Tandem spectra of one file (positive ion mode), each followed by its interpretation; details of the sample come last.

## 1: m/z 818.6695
#1 57.070,"133" [C4H9+]
#2 59.049,"159" [C3H7O+]
#3 60.045,"943" [C2H6NO+]
#4 67.054,"136" [C5H7+]
#5 69.070,"122" [C5H9+]
#6 81.070,"141" [C6H9+]
#7 82.065,"136" [C5H8N+]
#8 86.060,"205" [C4H8NO+]
#9 93.070,"115" [C7H9+]
#10 95.086,"125" [C7H11+]
#11 113.000,"118"
#12 184.073,"202" [C9H12O4+•]
#13 264.268,"360" [C18H34N+]
#14 282.279,"614" [C18H36NO+]
#15 300.290,"157" [C18H38NO2+]
#16 620.592,"150"
#17 638.609,"999" [C40H80NO4+]
#18 656.619,"335" [C40H82NO5+]
Call: C46H92NO10+; most likely C46H91NO10 as [M+H]+. No structure assigned. Class: Sphingolipids. Retention time: 4.3 min.

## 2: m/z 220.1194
#1 56.050,"524" [C3H6N+]
#2 82.065,"383" [C5H8N+]
#3 95.061,"672" [C5H7N2+]
#4 97.076,"486" [C5H9N2+]
#5 109.076,"660" [C6H9N2+]
#6 110.072,"632" [C5H8N3+]
#7 111.091,"530" [C6H11N2+]
#8 112.087,"488" [C5H10N3+]
#9 136.087,"687" [C7H10N3+ loss of C3H4N2O]
#10 137.082,"999" [C6H9N4+ loss of C4H5NO]
#11 138.103,"437" [C7H12N3+ loss of C3H2N2O]
#12 161.082,"483" [C8H9N4+ loss of C2H5NO]
#13 162.102,"573" [C9H12N3+ loss of CH2N2O]
#14 177.113,"672"
#15 178.109,"670" [C8H12N5+ loss of C2H2O]
#16 179.093,"929" [C8H11N4O+ loss of C2H3N]
#17 203.129,"591"
#18 220.120,"695" [C10H14N5O+ (precursor)]
Call: Best ion formula, uncertain: C10H14N5O+. Retention time: 5.1 min.

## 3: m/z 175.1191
#1 60.056,"488"
#2 70.065,"999" [C4H8N+]
#3 72.081,"86" [C4H10N+]
#4 83.060,"46" [C4H7N2+ loss of C2H8N2O2]
#5 88.021,"70"
#6 93.045,"58" [C5H5N2+ loss of CH10N2O2]
#7 107.060,"65"
#8 112.087,"59" [C5H10N3+ loss of CH5NO2]
#9 116.071,"417" [C5H10NO2+ loss of CH5N3]
#10 130.033,"41"
#11 130.097,"163" [C5H12N3O+ loss of CH3NO]
#12 134.071,"176"
#13 135.080,"89"
#14 148.087,"76"
#15 158.071,"45"
#16 158.093,"95" [C6H12N3O2+ loss of NH3]
#17 175.120,"537" [C6H15N4O2+ (precursor)]
Call: C6H15N4O2+; most likely C6H14N4O2 as [M+H]+. No structure assigned. Class: Carboxylic acids and derivatives. Retention time: 5.6 min.
Chance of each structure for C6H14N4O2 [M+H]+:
Arginine, NC(N)=NCCCC(N)C(=O)O: 0.40
none of these: 0.60

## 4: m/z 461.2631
#1 57.070,"77" [C4H9+]
#2 63.887,"21"
#3 67.054,"29" [C5H7+]
#4 71.085,"89" [C5H11+]
#5 85.101,"19" [C6H13+]
#6 91.906,"17"
#7 95.085,"24" [C7H11+]
#8 98.984,"26"
#9 113.000,"67"
#10 148.998,"114" [C2H7NaO4P+]
#11 176.784,"18"
#12 225.189,"18"
#13 313.275,"40" [C19H37O3+]
#14 341.303,"29"
#15 389.252,"30"
#16 461.264,"999" [C21H43NaO7P+ (precursor)]
Call: C21H43NaO7P+; most likely C21H43O7P as [M+Na]+. No structure assigned. Class: Glycerophospholipids. Retention time: 4.0 min.
Chance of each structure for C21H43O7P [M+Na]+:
CCCCCCCCCCCCCCCC(=O)OCC(O)COP(=O)(OC)OC: 0.30
CCCCCCCCCCCCCCCC(=O)OCC(O)COP(=O)(O)OCC: 0.21
none of these: 0.49

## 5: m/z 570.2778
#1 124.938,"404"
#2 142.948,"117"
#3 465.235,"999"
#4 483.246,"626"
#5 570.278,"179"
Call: No confident match or formula. Retention time: 5.6 min.

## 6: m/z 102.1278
#1 56.050,"62"
#2 56.965,"30"
#3 57.034,"10"
#4 57.045,"7"
#5 57.070,"31" [C4H9+ loss of C2H7N]
#6 58.065,"92" [C3H8N+ loss of C3H8]
#7 60.045,"41"
#8 70.013,"9"
#9 72.081,"39" [C4H10N+ loss of C2H6]
#10 74.060,"12"
#11 74.096,"200" [C4H12N+ loss of C2H4]
#12 79.018,"18"
#13 84.044,"24"
#14 84.081,"15"
#15 85.028,"87"
#16 85.065,"6"
#17 87.068,"9"
#18 102.128,"999" [C6H16N+ (precursor)]
Call: C6H16N+; most likely C6H15N as [M+H]+. No structure assigned. Class: Organonitrogen compounds. Retention time: 5.8 min.
Chance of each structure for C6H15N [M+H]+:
Triethylamine, CCN(CC)CC: 0.32
hexylamine, CCCCCCN: 0.05
N,N-dimethylbutylamine, CCCCN(C)C: 0.03
none of these: 0.60

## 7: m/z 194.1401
#1 56.050,"191" [C3H6N+]
#2 59.061,"206" [C2H7N2+]
#3 68.050,"183" [C4H6N+]
#4 70.065,"316" [C4H8N+]
#5 83.060,"228" [C4H7N2+]
#6 85.076,"166" [C4H9N2+]
#7 95.060,"248" [C5H7N2+ loss of C4H9N3]
#8 109.076,"211" [C6H9N2+ loss of C3H7N3]
#9 110.071,"414" [C5H8N3+ loss of C4H8N2]
#10 111.092,"435" [C6H11N2+ loss of C3H5N3]
#11 112.087,"529" [C5H10N3+ loss of C4H6N2]
#12 135.044,"425"
#13 136.087,"770" [C7H10N3+ loss of C2H6N2]
#14 151.098,"369" [C7H11N4+ loss of C2H5N]
#15 152.118,"168" [C8H14N3+ loss of CH2N2]
#16 153.113,"449" [C7H13N4+ loss of C2H3N]
#17 177.114,"431"
#18 194.140,"999" [C9H16N5+ (precursor)]
Call: Best ion formula, uncertain: C9H16N5+. Retention time: 5.3 min.

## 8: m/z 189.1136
#1 66.034,"215" [C4H4N+]
#2 72.081,"107" [C4H10N+]
#3 84.044,"24"
#4 84.081,"24"
#5 86.096,"33"
#6 106.904,"399"
#7 107.060,"698" [C6H7N2+ loss of C4H6N2]
#8 118.949,"85"
#9 120.081,"32" [C8H10N+ loss of C2H3N3]
#10 120.965,"78"
#11 131.061,"28" [C8H7N2+ loss of C2H6N2]
#12 143.981,"30"
#13 147.931,"122"
#14 148.087,"652" [C8H10N3+ loss of C2H3N]
#15 149.095,"23"
#16 162.102,"23"
#17 172.087,"84" [C10H10N3+ loss of NH3]
#18 189.114,"999" [C10H13N4+ (precursor)]
Call: The ion is C10H13N4+. Retention time: 5.6 min.

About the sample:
Species: Mus musculus
Instrument: Q Exactive
Run details: method: reverse phase C8, positive ESI, Q Exactive Plus, ddMS2; material: cecum tissue; time: 89 days post infection; treatment: uninfected control; health: healthy
Dataset: Mice GIMap Large-Intestine Positive
Repository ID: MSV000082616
